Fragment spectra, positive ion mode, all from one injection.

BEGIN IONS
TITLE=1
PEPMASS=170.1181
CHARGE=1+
125.097 100 C8H13O+ (CH3NO lost)
97.102 91 C7H13+ (C2H3NO2 lost)
107.086 79 C8H11+ (CH5NO2 lost)
170.118 75 C9H16NO2+ precursor
83.086 56 C6H11+ (C3H5NO2 lost)
135.081 46 C9H11O+ (H2O + NH3 lost)
142.123 45 C8H16NO+ (CO lost)
124.113 39 C8H14N+ (CH2O2 lost)
153.091 24 C9H13O2+ (NH3 lost)
79.055 22 C6H7+ (C3H9NO2 lost)
67.055 21 C5H7+
93.071 16 C7H9+ (C2H7NO2 lost)
152.107 12 C9H14NO+ (H2O lost)
109.102 11 C8H13+ (CH3NO2 lost)
END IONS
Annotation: Composition C9H16NO2+; not identified further. Collision energy 30.

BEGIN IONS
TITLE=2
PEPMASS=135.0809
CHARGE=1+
79.055 100 C6H7+ (C3H4O lost)
135.081 74 C9H11O+ precursor
107.086 35 C8H11+ (CO lost)
55.019 29 C3H3O+ (C6H8 lost)
91.055 8 C7H7+ (C2H4O lost)
117.070 7 C9H9+ (H2O lost)
END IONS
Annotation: Composition C9H11O+; not identified further. Collision energy 30.

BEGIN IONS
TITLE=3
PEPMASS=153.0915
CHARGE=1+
125.097 100 C8H13O+ (CO lost)
107.086 87 C8H11+ (CH2O2 lost)
79.055 62 C6H7+ (C3H6O2 lost)
153.091 57 C9H13O2+ precursor
135.081 34 C9H11O+ (H2O lost)
93.071 15 C7H9+ (C2H4O2 lost)
81.071 15 C6H9+ (C3H4O2 lost)
111.081 11 C7H11O+ (C2H2O lost)
67.055 10 C5H7+ (C4H6O2 lost)
97.102 10 C7H13+ (C2O2 lost)
55.055 10 C4H7+ (C5H6O2 lost)
80.059 7
130.017 7
108.090 5
END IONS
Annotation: Composition C9H13O2+; not identified further. Possibly formed in the source. Possibly an in-source product of scan 1. Collision energy 30.

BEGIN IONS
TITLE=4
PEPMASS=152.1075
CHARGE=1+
79.055 100 C6H7+ (C3H7NO lost)
124.113 98 C8H14N+ (CO lost)
107.086 45 C8H11+ (CH3NO lost)
82.066 31 C5H8N+ (C4H6O lost)
81.071 27 C6H9+ (C3H5NO lost)
67.055 26 C5H7+ (C4H7NO lost)
58.066 21 C3H8N+ (C6H6O lost)
83.086 15 C6H11+ (C3H3NO lost)
55.055 10 C4H7+ (C5H7NO lost)
96.081 7 C6H10N+ (C3H4O lost)
83.074 7
135.081 6 C9H11O+ (NH3 lost)
129.021 6
93.071 6 C7H9+ (C2H5NO lost)
END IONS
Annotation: Composition C9H14NO+; not identified further. Collision energy 30.

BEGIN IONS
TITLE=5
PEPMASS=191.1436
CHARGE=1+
191.143 100 C13H19O+ precursor
173.133 49 C13H17+ (H2O lost)
107.086 48 C8H11+ (C5H8O lost)
121.102 42 C9H13+ (C4H6O lost)
121.065 33 C8H9O+ (C5H10 lost)
133.101 25 C10H13+ (C3H6O lost)
163.148 24 C12H19+ (CO lost)
149.096 23 C10H13O+ (C3H6 lost)
135.081 23 C9H11O+ (C4H8 lost)
147.117 23 C11H15+ (C2H4O lost)
131.086 22 C10H11+ (C3H8O lost)
149.133 18 C11H17+ (C2H2O lost)
107.050 17 C7H7O+ (C6H12 lost)
109.065 17 C7H9O+ (C6H10 lost)
END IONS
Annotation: Composition C13H19O+; not identified further. Collision energy 30.

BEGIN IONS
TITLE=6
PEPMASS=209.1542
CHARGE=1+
149.096 100 C10H13O+ (C3H8O lost)
209.154 55 C13H21O2+ precursor
151.112 54 C10H15O+ (C3H6O lost)
107.086 52 C8H11+
191.143 41 C13H19O+ (H2O lost)
149.133 35 C11H17+ (C2H4O2 lost)
121.102 33 C9H13+ (C4H8O2 lost)
173.132 30 C13H17+ (2 H2O lost)
133.101 29 C10H13+ (C3H8O2 lost)
95.086 28 C7H11+
99.081 27 C6H11O+
123.081 25 C8H11O+ (C5H10O lost)
109.101 23 C8H13+
203.938 23
END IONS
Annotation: Composition C13H21O2+; not identified further. Collision energy 30.

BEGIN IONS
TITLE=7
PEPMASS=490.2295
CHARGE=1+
147.117 100 C11H15+
207.138 87 C13H19O2+
189.128 68 C13H17O+
123.117 31 C9H15+
85.029 20 C4H5O2+
109.066 16 C7H9O+
96.864 15
145.101 14 C11H13+
119.086 14 C9H11+
103.039 13 C4H7O3+
384.314 12
468.653 11
389.911 11
105.071 11 C8H9+
END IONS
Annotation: C22H36NO11+; most likely C22H32O11 as [M+NH4]+. No structure assigned. Collision energy 30.

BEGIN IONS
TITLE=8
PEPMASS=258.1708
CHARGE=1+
191.107 100 C12H15O2+ (CH9NO2 lost)
121.102 67 C9H13+
163.112 65 C11H15O+ (C2H9NO3 lost)
227.129 60 C12H19O4+ (CH5N lost)
173.097 34 C12H13O+ (CH11NO3 lost)
145.101 34 C11H13+
241.144 27 C13H21O4+ (NH3 lost)
135.117 27 C10H15+
149.096 23 C10H13O+
107.050 22 C7H7O+
181.123 20 C11H17O2+ (C2H7NO2 lost)
119.086 15 C9H11+
81.071 12 C6H9+
67.055 11 C5H7+
END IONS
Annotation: Composition C13H24NO4+; not identified further. Collision energy 30.

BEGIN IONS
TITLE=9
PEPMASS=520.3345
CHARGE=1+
89.061 100 C4H9O2+
133.086 55 C6H13O3+
87.045 9 C4H7O2+
177.113 8 C8H17O4+
107.071 3
131.071 3 C6H11O3+
96.866 3
73.066 2 C4H9O+
474.083 2
485.824 2
499.008 2
232.936 2
75.044 2
428.183 2
END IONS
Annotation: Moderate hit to undecaethylene glycol, OCCOCCOCCOCCOCCOCCOCCOCCOCCOCCOCCO; C22H46O12 as [M+NH4]+. The formula is firmer than the structure. Compound class: Organic oxygen compounds > Organooxygen compounds. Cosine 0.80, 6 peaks. Collision energy 30.

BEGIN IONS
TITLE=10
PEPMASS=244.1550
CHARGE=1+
107.050 100 C7H7O+
163.112 34 C11H15O+ (CH7NO3 lost)
173.097 29 C12H13O+ (H9NO3 lost)
97.066 25 C6H9O+
191.107 21 C12H15O2+ (2 H2O + NH3 lost)
181.122 20 C11H17O2+ (CH5NO2 lost)
153.128 19 C10H17O+ (C2H5NO3 lost)
135.117 17 C10H15+
145.101 15 C11H13+ (CH9NO4 lost)
107.968 13
121.102 12 C9H13+
227.128 12
111.045 9 C6H7O2+
209.117 9
END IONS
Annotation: Composition C12H22NO4+; not identified further. Collision energy 30.

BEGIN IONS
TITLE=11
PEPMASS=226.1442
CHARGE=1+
181.123 100 C11H17O2+ (CH3NO lost)
163.112 99 C11H15O+ (CH5NO2 lost)
111.045 81 C6H7O2+
153.128 72 C10H17O+ (C2H3NO2 lost)
191.107 54 C12H15O2+ (H2O + NH3 lost)
135.117 40 C10H15+ (C2H5NO3 lost)
145.101 25 C11H13+ (CH7NO3 lost)
90.978 19
173.096 18 C12H13O+ (2 H2O + NH3 lost)
209.118 17 C12H17O3+ (NH3 lost)
111.081 16 C7H11O+
149.097 14 C10H13O+ (C2H7NO2 lost)
93.071 14 C7H9+
83.050 13 C5H7O+
END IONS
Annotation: Composition C12H20NO3+; not identified further. Collision energy 30.

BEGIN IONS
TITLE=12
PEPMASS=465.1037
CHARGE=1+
303.050 100
85.029 11 C4H5O2+
97.029 3 C5H5O2+
127.039 3 C6H7O3+
69.034 2
145.050 1 C6H9O4+
96.862 1
61.029 1 C2H5O2+
91.040 1 C3H7O3+
81.034 1
109.029 1
96.869 1
END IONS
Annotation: C21H20O12, seen as [M+H]+. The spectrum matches Hyperoside, O=c1c(OC2OC(CO)C(O)C(O)C2O)c(-c2ccc(O)c(O)c2)oc2cc(O)cc(O)c12 (MSI level 2). Ambiguous: Isoquercitroside (O=c1c(OC2OC(C(O)CO)C(O)C2O)c(-c2ccc(O)c(O)c2)oc2cc(O)cc(O)c12) fits too. (Phenylpropanoids and polyketides / Flavonoids). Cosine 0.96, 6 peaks. Collision energy 30.

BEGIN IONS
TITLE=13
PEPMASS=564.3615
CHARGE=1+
89.061 100 C4H9O2+
133.086 44 C6H13O3+
87.045 9 C4H7O2+
177.113 9 C8H17O4+
107.071 4
61.018 3
61.025 3
131.070 3
73.066 3
117.092 2
446.818 2
468.780 2
366.689 2
374.104 2
END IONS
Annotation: [M+NH4]+ of C24H50O13: dodecaethylene glycol, OCCOCCOCCOCCOCCOCCOCCOCCOCCOCCOCCOCCO. Class: Organooxygen compounds. Collision energy 30.
Chance of each structure for C24H50O13 [M+NH4]+: dodecaethylene glycol, OCCOCCOCCOCCOCCOCCOCCOCCOCCOCCOCCOCCO 0.92; none of these 0.08

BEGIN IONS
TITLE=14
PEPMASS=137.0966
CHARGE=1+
137.097 100 C9H13O+ precursor
93.071 40 C7H9+ (C2H4O lost)
109.102 34 C8H13+ (CO lost)
95.086 34 C7H11+ (C2H2O lost)
67.055 32 C5H7+ (C4H6O lost)
91.055 30 C7H7+ (C2H6O lost)
69.035 26 C4H5O+ (C5H8 lost)
133.913 18
119.086 17 C9H11+ (H2O lost)
81.071 14 C6H9+ (C3H4O lost)
67.048 12
END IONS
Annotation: Composition C9H13O+; not identified further. Collision energy 30.

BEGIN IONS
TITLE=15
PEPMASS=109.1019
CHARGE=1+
67.055 100 C5H7+ (C3H6 lost)
109.102 60 C8H13+ precursor
81.071 25 C6H9+ (C2H4 lost)
55.055 8 C4H7+ (C4H6 lost)
79.055 5 C6H7+ (C2H6 lost)
69.071 5 C5H9+ (C3H4 lost)
107.086 4
94.079 2
61.008 2
67.936 2
53.003 2
65.040 1
78.986 1
54.066 1
END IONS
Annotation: Composition C8H13+; not identified further. Collision energy 30.

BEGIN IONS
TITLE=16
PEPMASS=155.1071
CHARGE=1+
67.055 100 C5H7+ (C4H8O2 lost)
109.102 41 C8H13+ (CH2O2 lost)
81.071 14 C6H9+ (C3H6O2 lost)
83.086 8 C6H11+ (C3H4O2 lost)
55.055 8 C4H7+
59.050 5 C3H7O+ (C6H8O lost)
91.055 4
111.081 3
71.050 3
95.086 3
85.066 3
57.035 3
93.071 2
69.071 2
END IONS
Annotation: Composition C9H15O2+; not identified further. Collision energy 30.

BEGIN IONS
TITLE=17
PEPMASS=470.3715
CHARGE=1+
453.345 100 C24H45N4O4+ (NH3 lost)
435.334 46 C24H43N4O3+ (H2O + NH3 lost)
464.796 17
164.083 14 C8H10N3O+
397.735 14
357.264 14
310.296 13
100.012 13
END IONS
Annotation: Composition C24H48N5O4+; not identified further. Another ion of the same compound would help confirm this. Collision energy 30.

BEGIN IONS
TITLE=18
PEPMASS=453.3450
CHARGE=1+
453.345 100 C24H45N4O4+ precursor
435.334 50 C24H43N4O3+ (H2O lost)
209.165 29 C12H21N2O+
210.149 27 C12H20NO2+
336.229 19 C18H30N3O3+
100.113 13 C6H14N+
226.192 12 C12H24N3O+
326.281 8
228.160 3 C12H22NO3+
417.323 3 C24H41N4O2+ (2 H2O lost)
335.245 3 C18H31N4O2+
227.176 2 C12H23N2O2+
182.154 1
343.307 1
END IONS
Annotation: Composition C24H45N4O4+; not identified further. Class: Lactams. Collision energy 30.

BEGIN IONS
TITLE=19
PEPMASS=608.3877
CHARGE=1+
89.061 100 C4H9O2+
133.086 49 C6H13O3+
87.045 13 C4H7O2+
96.866 8
177.112 7 C8H17O4+
131.071 5 C6H11O3+
107.071 4 C4H11O3+
460.436 3
513.465 3
279.331 3
197.095 3
126.856 3
460.650 3
274.761 3
END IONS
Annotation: [M+NH4]+ of C26H54O14: HO-PEG13-OH, OCCOCCOCCOCCOCCOCCOCCOCCOCCOCCOCCOCCOCCO. Class: Organooxygen compounds. Collision energy 30.
Chance of each structure for C26H54O14 [M+NH4]+: HO-PEG13-OH, OCCOCCOCCOCCOCCOCCOCCOCCOCCOCCOCCOCCOCCO 0.92; none of these 0.08

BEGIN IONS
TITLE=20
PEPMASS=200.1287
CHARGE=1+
154.123 100 C9H16NO+ (CH2O2 lost)
137.097 74 C9H13O+ (CH5NO2 lost)
95.086 49 C7H11+
165.091 30 C10H13O2+ (H2O + NH3 lost)
119.086 22 C9H11+ (CH7NO3 lost)
182.117 17
96.865 14
137.951 13
176.209 12
114.024 12
69.034 11 C4H5O+
END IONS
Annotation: Composition C10H18NO3+; not identified further. Collision energy 30.

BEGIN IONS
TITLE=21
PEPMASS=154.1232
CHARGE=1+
95.086 100 C7H11+ (C2H5NO lost)
137.096 38 C9H13O+ (NH3 lost)
109.102 36 C8H13+ (CH3NO lost)
154.123 30 C9H16NO+ precursor
67.055 17 C5H7+ (C4H9NO lost)
69.071 15 C5H9+ (C4H7NO lost)
119.086 13 C9H11+ (H2O + NH3 lost)
69.034 11 C4H5O+ (C5H11N lost)
112.113 11 C7H14N+ (C2H2O lost)
93.071 11 C7H9+ (C2H7NO lost)
100.076 8 C5H10NO+ (C4H6 lost)
70.066 7 C4H8N+ (C5H8O lost)
148.977 6
58.066 6 C3H8N+ (C6H8O lost)
END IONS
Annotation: Composition C9H16NO+; not identified further. May be an in-source fragment of scan 20. Collision energy 30.

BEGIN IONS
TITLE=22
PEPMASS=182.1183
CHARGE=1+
95.086 100 C7H11+ (C3H5NO2 lost)
137.096 90 C9H13O+ (CH3NO lost)
154.123 63 C9H16NO+ (CO lost)
165.092 53 C10H13O2+ (NH3 lost)
109.102 41 C8H13+ (C2H3NO2 lost)
119.086 31 C9H11+ (CH5NO2 lost)
182.118 27 C10H16NO2+ precursor
93.071 20 C7H9+ (C3H7NO2 lost)
69.035 14 C4H5O+
100.076 13 C5H10NO+ (C5H6O lost)
67.055 12 C5H7+
69.071 11 C5H9+
112.113 10 C7H14N+ (C3H2O2 lost)
91.055 9 C7H7+ (C3H9NO2 lost)
END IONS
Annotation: Composition C10H16NO2+; not identified further. Possibly an in-source product of scan 20. Collision energy 30.

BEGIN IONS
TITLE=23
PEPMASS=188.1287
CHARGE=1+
156.102 100 C8H14NO2+ (CH4O lost)
139.076 71 C8H11O2+ (CH7NO lost)
111.081 44 C7H11O+ (C2H7NO2 lost)
83.086 41 C6H11+
128.108 25 C7H14NO+ (C2H4O2 lost)
157.086 16 C8H13O3+ (CH5N lost)
174.113 16 C8H16NO3+ (CH2 lost)
138.092 13 C8H12NO+ (CH6O2 lost)
143.107 7 C8H15O2+ (CH3NO lost)
95.086 4
69.071 4
55.055 3
153.092 3
121.065 3
END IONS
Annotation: C9H18NO3+; most likely C9H17NO3 as [M+H]+. No structure assigned. Class: Fatty Acyls. Collision energy 30.
Chance of each structure for C9H17NO3 [M+H]+: methyl 8-amino-8-oxooctanoate, COC(=O)CCCCCCC(N)=O 0.35; 9-amino-9-oxononanoic acid, NC(=O)CCCCCCCC(=O)O 0.04; none of these 0.61

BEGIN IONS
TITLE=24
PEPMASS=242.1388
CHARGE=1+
161.097 100 C11H13O+ (CH7NO3 lost)
133.102 63 C10H13+
189.092 57 C12H13O2+ (2 H2O + NH3 lost)
179.107 48 C11H15O2+ (CH5NO2 lost)
225.113 46 C12H17O4+ (NH3 lost)
151.112 35 C10H15O+ (C2H5NO3 lost)
81.019 27 CH5O4+
109.029 24 C6H5O2+
207.102 24 C12H15O3+ (H2O + NH3 lost)
171.081 23 C12H11O+ (H9NO3 lost)
83.086 23 C6H11+
99.008 21 C4H3O3+
91.055 20 C7H7+
119.086 19 C9H11+
END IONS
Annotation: Composition C12H20NO4+; not identified further. Collision energy 30.

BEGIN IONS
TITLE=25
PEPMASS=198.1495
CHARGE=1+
170.154 100 C10H20NO+ (CO lost)
198.149 19 C11H20NO2+ precursor
88.113 12 C5H14N+
71.086 10 C5H11+
85.066 4 C5H9O+
111.045 3
152.144 3
180.139 2
58.073 2
51.928 2
100.076 2
END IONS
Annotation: Composition C11H20NO2+; not identified further. Collision energy 30.

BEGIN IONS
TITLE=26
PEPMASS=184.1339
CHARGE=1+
121.102 100 C9H13+ (CH5NO2 lost)
184.134 83 C10H18NO2+ precursor
139.112 62 C9H15O+ (CH3NO lost)
138.128 49 C9H16N+ (CH2O2 lost)
97.102 37 C7H13+ (C3H5NO2 lost)
93.071 29 C7H9+ (C3H9NO2 lost)
81.071 28 C6H9+
156.139 28 C9H18NO+ (CO lost)
149.097 26 C10H13O+ (H2O + NH3 lost)
69.071 23 C5H9+
111.117 19 C8H15+ (C2H3NO2 lost)
57.035 18 C3H5O+
107.086 17 C8H11+ (C2H7NO2 lost)
131.086 16 C10H11+ (2 H2O + NH3 lost)
END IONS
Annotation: Composition C10H18NO2+; not identified further. Collision energy 30.

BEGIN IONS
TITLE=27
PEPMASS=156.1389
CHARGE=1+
156.139 100 C9H18NO+ precursor
139.112 75 C9H15O+ (NH3 lost)
97.102 60 C7H13+ (C2H5NO lost)
110.072 53
121.102 30 C9H13+ (H2O + NH3 lost)
69.071 30 C5H9+ (C4H9NO lost)
96.864 26
81.071 24 C6H9+ (C3H9NO lost)
59.891 24
111.118 20 C8H15+ (CH3NO lost)
86.061 16 C4H8NO+ (C5H10 lost)
100.076 15 C5H10NO+ (C4H8 lost)
95.086 14 C7H11+ (C2H7NO lost)
147.074 11
END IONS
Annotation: Composition C9H18NO+; not identified further. Possibly formed in the source. Collision energy 30.

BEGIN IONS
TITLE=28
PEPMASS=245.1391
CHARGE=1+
125.097 100 C8H13O+
97.102 75 C7H13+
189.113 54 C9H17O4+ (C3H4O lost)
245.139 34 C12H21O5+ precursor
83.086 23 C6H11+
227.128 22 C12H19O4+ (H2O lost)
107.086 17 C8H11+
57.034 15 C3H5O+
221.931 14
171.102 12 C9H15O3+ (C3H6O2 lost)
153.091 11 C9H13O2+ (C3H8O3 lost)
55.055 11 C4H7+
187.016 8
60.965 8
END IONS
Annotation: Composition C12H21O5+; not identified further. Collision energy 30.

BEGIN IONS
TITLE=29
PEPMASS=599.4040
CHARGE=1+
210.149 100 C12H20NO2+
228.160 43 C12H22NO3+
337.213 37 C18H29N2O4+
336.229 14 C18H30N3O3+
355.223 13 C18H31N2O5+
209.166 12 C12H21N2O+
245.186 9
436.319 8 C24H42N3O4+
581.391 7
100.113 7 C6H14N+
227.175 6
454.329 5 C24H44N3O5+
182.155 5 C11H20NO+
563.382 5 C30H51N4O6+ (2 H2O lost)
END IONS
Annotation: C30H55N4O8+; most likely C30H54N4O8 as [M+H]+. No structure assigned. Collision energy 30.
Chance of each structure for C30H54N4O8 [M+H]+: O=C(O)CCCCC(=O)NCCCCCCNC(=O)CCCCC(=O)NCCCCCCNC(=O)CCCCC(=O)O (in silico) 0.10; none of these 0.90

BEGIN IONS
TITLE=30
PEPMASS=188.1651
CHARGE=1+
135.117 100 C10H15+ (2 H2O + NH3 lost)
153.128 76 C10H17O+ (H2O + NH3 lost)
69.071 54 C5H9+
97.066 26 C6H9O+ (C4H13NO lost)
107.086 21 C8H11+ (C2H11NO2 lost)
81.071 21 C6H9+
95.086 21 C7H11+ (C3H11NO2 lost)
170.154 20 C10H20NO+ (H2O lost)
111.118 20 C8H15+ (C2H7NO2 lost)
83.086 17 C6H11+
93.071 17 C7H9+ (C3H13NO2 lost)
111.081 14 C7H11O+ (C3H11NO lost)
109.102 13 C8H13+ (C2H9NO2 lost)
71.050 12 C4H7O+
END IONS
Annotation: Composition C10H22NO2+; not identified further. Collision energy 30.

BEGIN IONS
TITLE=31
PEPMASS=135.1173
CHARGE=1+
107.086 100 C8H11+ (C2H4 lost)
135.117 46 C10H15+ precursor
96.866 30
93.070 29 C7H9+ (C3H6 lost)
119.086 23 C9H11+ (CH4 lost)
120.971 21
81.982 17
61.019 16
100.954 14
END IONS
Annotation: Composition C10H15+; not identified further. Possibly formed in the source. Collision energy 30.

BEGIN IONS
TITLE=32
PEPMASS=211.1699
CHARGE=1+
109.102 100 C8H13+
135.117 93 C10H15+ (C3H8O2 lost)
95.086 37 C7H11+
119.086 29
133.101 27 C10H13+ (C3H10O2 lost)
175.148 25 C13H19+ (2 H2O lost)
193.159 22
151.148 22 C11H19+ (C2H4O2 lost)
123.081 21 C8H11O+ (C5H12O lost)
137.096 20 C9H13O+ (C4H10O lost)
107.086 20 C8H11+
151.112 20 C10H15O+ (C3H8O lost)
69.071 17 C5H9+
109.065 17 C7H9O+
END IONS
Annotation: Composition C13H23O2+; not identified further. Collision energy 30.

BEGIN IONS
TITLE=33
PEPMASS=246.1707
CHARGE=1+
201.149 100 C11H21O3+ (CH3NO lost)
85.066 73 C5H9O+
165.128 63 C11H17O+ (CH7NO3 lost)
183.139 60 C11H19O2+ (CH5NO2 lost)
200.165 50 C11H22NO2+ (CH2O2 lost)
81.071 48 C6H9+
147.117 36 C11H15+ (CH9NO4 lost)
95.086 25 C7H11+
71.050 21 C4H7O+
99.081 16 C6H11O+
121.102 13 C9H13+
96.865 13
125.156 11
104.116 11
END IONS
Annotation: Composition C12H24NO4+; not identified further. Collision energy 30.
